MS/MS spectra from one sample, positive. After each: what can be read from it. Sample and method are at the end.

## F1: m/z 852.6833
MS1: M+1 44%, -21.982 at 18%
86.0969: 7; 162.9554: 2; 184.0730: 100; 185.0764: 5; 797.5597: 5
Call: ether phosphatidylcholine; PC O-42:4; C50H94NO7P; [M+H]+. Eluted at 1165 s. CE 30.
Peak formulas, by exact mass: 184.0730 = C5H15NO4P+; 86.0969 = C5H12N+

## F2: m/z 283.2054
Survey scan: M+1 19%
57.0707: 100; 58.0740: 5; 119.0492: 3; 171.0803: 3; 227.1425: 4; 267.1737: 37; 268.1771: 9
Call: C20H27O+; most likely C20H26O as [M+H]+. No structure assigned. Class: Benzene and substituted derivatives. Eluted at 1150 s. CE 30.
Peak formulas, by exact mass: 227.1425 = C16H19O+ loss of C4H8; 57.0707 = C4H9+
Structure candidates for C20H26O [M+H]+, most likely first: 0.19 1-tert-butyl-4-(4-tert-butylphenoxy)benzene, CC(C)(C)c1ccc(Oc2ccc(C(C)(C)C)cc2)cc1; 0.81 none of these

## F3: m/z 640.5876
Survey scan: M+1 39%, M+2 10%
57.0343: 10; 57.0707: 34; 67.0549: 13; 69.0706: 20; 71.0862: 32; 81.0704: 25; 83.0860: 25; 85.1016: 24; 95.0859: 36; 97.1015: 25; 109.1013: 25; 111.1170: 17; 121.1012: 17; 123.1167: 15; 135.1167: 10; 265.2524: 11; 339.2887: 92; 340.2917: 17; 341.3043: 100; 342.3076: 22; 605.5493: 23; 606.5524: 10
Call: [M+NH4]+ of DG 18:0_18:1, C39H74O5 (rule-based lipid annotation). Eluted at 1164 s. CE 30.
Peak formulas, by exact mass: 605.5493 = C39H73O4+ loss of H2O + NH3; 265.2524 = C18H33O+; 135.1167 = C10H15+; 121.1012 = C9H13+; 111.1170 = C8H15+; 109.1013 = C8H13+; 97.1015 = C7H13+; 95.0859 = C7H11+; 85.1016 = C6H13+; 83.0860 = C6H11+; 81.0704 = C6H9+; 71.0862 = C5H11+; 69.0706 = C5H9+; 67.0549 = C5H7+; 57.0707 = C4H9+; 57.0343 = C3H5O+

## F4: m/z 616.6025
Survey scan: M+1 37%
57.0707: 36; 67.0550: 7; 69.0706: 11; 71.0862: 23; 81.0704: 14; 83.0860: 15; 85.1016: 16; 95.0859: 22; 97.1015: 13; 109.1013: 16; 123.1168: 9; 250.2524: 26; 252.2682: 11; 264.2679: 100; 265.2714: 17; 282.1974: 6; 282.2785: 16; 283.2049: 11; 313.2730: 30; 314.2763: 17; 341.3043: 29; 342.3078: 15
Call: Lipid: Cer 18:1;O2/23:1 (C41H79NO3, [M+H-H2O]+). Eluted at 1153 s. CE 30.
Peak formulas, by exact mass: 252.2682 = C17H34N+; 109.1013 = C8H13+; 97.1015 = C7H13+; 95.0859 = C7H11+; 85.1016 = C6H13+; 83.0860 = C6H11+; 81.0704 = C6H9+; 71.0862 = C5H11+; 69.0706 = C5H9+; 67.0550 = C5H7+; 57.0707 = C4H9+

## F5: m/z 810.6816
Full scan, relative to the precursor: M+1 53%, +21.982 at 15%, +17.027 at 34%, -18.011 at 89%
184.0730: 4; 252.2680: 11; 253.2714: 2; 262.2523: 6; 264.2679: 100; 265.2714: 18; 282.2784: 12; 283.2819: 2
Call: HexCer 18:1;O2/24:1, C48H91NO8, [M+H]+; hexosylceramide by its class-specific fragments. Eluted at 1154 s. CE 30.

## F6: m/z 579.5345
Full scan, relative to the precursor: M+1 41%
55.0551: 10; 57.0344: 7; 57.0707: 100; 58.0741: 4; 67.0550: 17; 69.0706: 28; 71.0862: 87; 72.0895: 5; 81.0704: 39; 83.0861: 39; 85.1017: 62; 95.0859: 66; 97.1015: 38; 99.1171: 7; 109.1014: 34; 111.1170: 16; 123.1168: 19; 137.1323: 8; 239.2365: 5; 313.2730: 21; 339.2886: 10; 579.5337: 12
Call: The ion is C37H71O4+. Class: Glycerolipids. Eluted at 1155 s. CE 30.
Peak formulas, by exact mass: 579.5337 = precursor; 239.2365 = C16H31O+; 137.1323 = C10H17+; 111.1170 = C8H15+; 109.1014 = C8H13+; 99.1171 = C7H15+; 97.1015 = C7H13+; 95.0859 = C7H11+; 85.1017 = C6H13+; 83.0861 = C6H11+; 81.0704 = C6H9+; 71.0862 = C5H11+; 69.0706 = C5H9+; 67.0550 = C5H7+; 57.0707 = C4H9+; 57.0344 = C3H5O+; 55.0551 = C4H7+

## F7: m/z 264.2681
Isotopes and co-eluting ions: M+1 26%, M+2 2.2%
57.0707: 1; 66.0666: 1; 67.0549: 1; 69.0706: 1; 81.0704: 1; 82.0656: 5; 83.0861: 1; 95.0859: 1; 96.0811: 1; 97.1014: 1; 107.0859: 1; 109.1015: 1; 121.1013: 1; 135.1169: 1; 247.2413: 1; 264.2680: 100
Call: The ion is C18H34N+. May be an in-source fragment. Eluted at 1166 s. CE 30.
Peak formulas, by exact mass: 264.2680 = precursor; 135.1169 = C10H15+; 121.1013 = C9H13+; 109.1015 = C8H13+; 107.0859 = C8H11+; 97.1014 = C7H13+; 96.0811 = C6H10N+; 95.0859 = C7H11+; 83.0861 = C6H11+; 82.0656 = C5H8N+; 81.0704 = C6H9+; 69.0706 = C5H9+; 67.0549 = C5H7+; 57.0707 = C4H9+

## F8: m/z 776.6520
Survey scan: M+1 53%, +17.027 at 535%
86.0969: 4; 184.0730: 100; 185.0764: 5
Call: [M+H]+ of PC O-36:0, C44H90NO7P (rule-based lipid annotation). Eluted at 1152 s. CE 30.
Peak formulas, by exact mass: 184.0730 = C5H15NO4P+; 86.0969 = C5H12N+

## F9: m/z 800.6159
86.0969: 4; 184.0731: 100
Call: C45H87NO8P+; most likely C45H86NO8P as [M+H]+. No structure assigned. Class: Glycerophospholipids. Eluted at 1155 s. CE 30.
Peak formulas, by exact mass: 184.0731 = C5H15NO4P+; 86.0969 = C5H12N+

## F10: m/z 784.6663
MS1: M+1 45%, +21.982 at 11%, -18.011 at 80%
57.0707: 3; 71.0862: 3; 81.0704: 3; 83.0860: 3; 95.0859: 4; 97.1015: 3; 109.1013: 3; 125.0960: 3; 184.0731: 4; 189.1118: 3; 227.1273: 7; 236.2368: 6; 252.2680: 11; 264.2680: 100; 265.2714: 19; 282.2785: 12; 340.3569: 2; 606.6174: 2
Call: Fragments are those of a hexosylceramide. Mass fits HexCer 18:1;O2/22:0, C46H89NO8, as [M+H]+. Eluted at 1157 s. CE 30.
Peak formulas, by exact mass: 236.2368 = C16H30N+; 227.1273 = C12H19O4+

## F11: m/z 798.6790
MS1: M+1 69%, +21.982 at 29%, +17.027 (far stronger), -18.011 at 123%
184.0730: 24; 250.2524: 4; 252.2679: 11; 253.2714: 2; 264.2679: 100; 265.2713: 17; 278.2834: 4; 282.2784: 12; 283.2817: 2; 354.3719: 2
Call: [M+H]+ of HexCer 18:1;O2/23:0, C47H91NO8 (rule-based lipid annotation). Double-bond positions are not determined. Eluted at 1160 s. CE 30.

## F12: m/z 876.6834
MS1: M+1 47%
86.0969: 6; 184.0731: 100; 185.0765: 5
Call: ether phosphatidylcholine; PC O-44:6; C52H94NO7P; [M+H]+. Eluted at 1155 s. CE 30.
Peak formulas, by exact mass: 184.0731 = C5H15NO4P+; 86.0969 = C5H12N+

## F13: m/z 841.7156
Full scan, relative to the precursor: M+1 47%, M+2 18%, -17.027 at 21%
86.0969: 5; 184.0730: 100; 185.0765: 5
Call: sphingomyelin; SM 44:2;O2; C49H97N2O6P; [M+H]+. Only the total of carbons and double bonds is known. Eluted at 1160 s. CE 30.
Peak formulas, by exact mass: 184.0730 = C5H15NO4P+; 86.0969 = C5H12N+

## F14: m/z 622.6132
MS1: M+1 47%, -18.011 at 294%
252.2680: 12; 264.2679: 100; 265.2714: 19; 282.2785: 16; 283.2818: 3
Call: Cer 18:1;O2/22:0, C40H79NO3, [M+H]+; ceramide by its class-specific fragments. Eluted at 1165 s. CE 30.

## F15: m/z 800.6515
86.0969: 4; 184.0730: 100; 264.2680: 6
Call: ether phosphatidylcholine; PC O-38:2; C46H90NO7P; [M+H]+. Eluted at 1159 s. CE 30.
Peak formulas, by exact mass: 184.0730 = C5H15NO4P+; 86.0969 = C5H12N+

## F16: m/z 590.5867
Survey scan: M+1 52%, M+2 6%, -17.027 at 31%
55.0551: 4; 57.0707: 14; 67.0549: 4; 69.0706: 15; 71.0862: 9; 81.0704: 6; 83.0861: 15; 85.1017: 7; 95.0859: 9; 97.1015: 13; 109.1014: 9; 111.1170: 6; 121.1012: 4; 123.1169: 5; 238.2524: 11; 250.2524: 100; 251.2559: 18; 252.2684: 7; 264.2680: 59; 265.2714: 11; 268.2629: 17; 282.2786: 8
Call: Fragments are those of a ceramide. Mass fits Cer 39:1;O2, C39H77NO3, as [M+H-H2O]+. Eluted at 1156 s. CE 30.
Peak formulas, by exact mass: 282.2786 = C18H36NO+; 252.2684 = C17H34N+; 250.2524 = C17H32N+; 238.2524 = C16H32N+; 111.1170 = C8H15+; 109.1014 = C8H13+; 97.1015 = C7H13+; 95.0859 = C7H11+; 85.1017 = C6H13+; 83.0861 = C6H11+; 81.0704 = C6H9+; 71.0862 = C5H11+; 69.0706 = C5H9+; 57.0707 = C4H9+; 55.0551 = C4H7+

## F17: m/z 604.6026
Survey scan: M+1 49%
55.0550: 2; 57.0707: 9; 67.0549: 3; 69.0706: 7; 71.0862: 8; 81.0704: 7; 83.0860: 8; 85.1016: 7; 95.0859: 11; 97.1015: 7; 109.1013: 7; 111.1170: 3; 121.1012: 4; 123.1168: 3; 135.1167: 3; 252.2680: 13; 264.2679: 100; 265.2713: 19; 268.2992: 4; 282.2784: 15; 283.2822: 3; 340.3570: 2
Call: Lipid: Cer 18:1;O2/22:0 (C40H79NO3, [M+H-H2O]+). Eluted at 1164 s. CE 30.
Peak formulas, by exact mass: 109.1013 = C8H13+; 97.1015 = C7H13+; 95.0859 = C7H11+; 85.1016 = C6H13+; 83.0860 = C6H11+; 81.0704 = C6H9+; 71.0862 = C5H11+; 69.0706 = C5H9+; 57.0707 = C4H9+

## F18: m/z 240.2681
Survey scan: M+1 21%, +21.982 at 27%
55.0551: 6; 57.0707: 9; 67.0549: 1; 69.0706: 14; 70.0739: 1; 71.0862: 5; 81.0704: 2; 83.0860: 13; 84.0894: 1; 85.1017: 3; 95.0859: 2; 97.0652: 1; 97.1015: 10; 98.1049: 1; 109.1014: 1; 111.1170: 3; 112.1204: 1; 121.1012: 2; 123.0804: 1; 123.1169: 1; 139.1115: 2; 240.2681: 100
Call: The ion is C16H34N+. Eluted at 1151 s. CE 30.
Peak formulas, by exact mass: 240.2681 = precursor; 111.1170 = C8H15+; 109.1014 = C8H13+; 97.1015 = C7H13+; 95.0859 = C7H11+; 85.1017 = C6H13+; 83.0860 = C6H11+; 81.0704 = C6H9+; 71.0862 = C5H11+; 69.0706 = C5H9+; 67.0549 = C5H7+; 57.0707 = C4H9+; 55.0551 = C4H7+

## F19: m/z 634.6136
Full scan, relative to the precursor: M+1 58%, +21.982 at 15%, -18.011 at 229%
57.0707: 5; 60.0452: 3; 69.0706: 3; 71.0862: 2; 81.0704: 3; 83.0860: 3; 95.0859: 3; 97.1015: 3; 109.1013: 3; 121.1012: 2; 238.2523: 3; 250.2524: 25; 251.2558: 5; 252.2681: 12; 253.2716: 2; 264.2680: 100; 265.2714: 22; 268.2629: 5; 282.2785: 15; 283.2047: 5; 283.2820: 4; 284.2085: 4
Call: Cer 18:1;O2/23:1, C41H79NO3, [M+H]+; ceramide by its class-specific fragments. Eluted at 1154 s. CE 30.
Peak formulas, by exact mass: 252.2681 = C17H34N+; 57.0707 = C4H9+

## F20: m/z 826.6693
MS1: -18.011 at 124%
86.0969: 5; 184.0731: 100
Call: [M+H]+ of PC O-40:3, C48H92NO7P (rule-based lipid annotation). Eluted at 1155 s. CE 30.
Peak formulas, by exact mass: 184.0731 = C5H15NO4P+; 86.0969 = C5H12N+

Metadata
Organism or sample type: Cricetulus griseus
Mass spectrometer: Thermo Q Exactive Orbitrap
Study design: Lipidomics of Golgi membrane from Chinese hamster ovary cells to detect short acyl chain phosphatidylcholines. The finding suggests how short phosphatidic acid and diacylglycerol could be generated for COPI vesicle fission. Only one run is present, so there is no comparison.
Sample: material: Golgi membrane from CHO cells; extract: acidified chloroform/methanol (1:2); Golgi membrane sample; chromatography: Reversed phase; ACQUITY BEH C8 column (2.1 × 100 mm, 1.7 µm)
Dataset: Analysis of short chain phosphatidylcholine (PC) on the Golgi membrane
Repository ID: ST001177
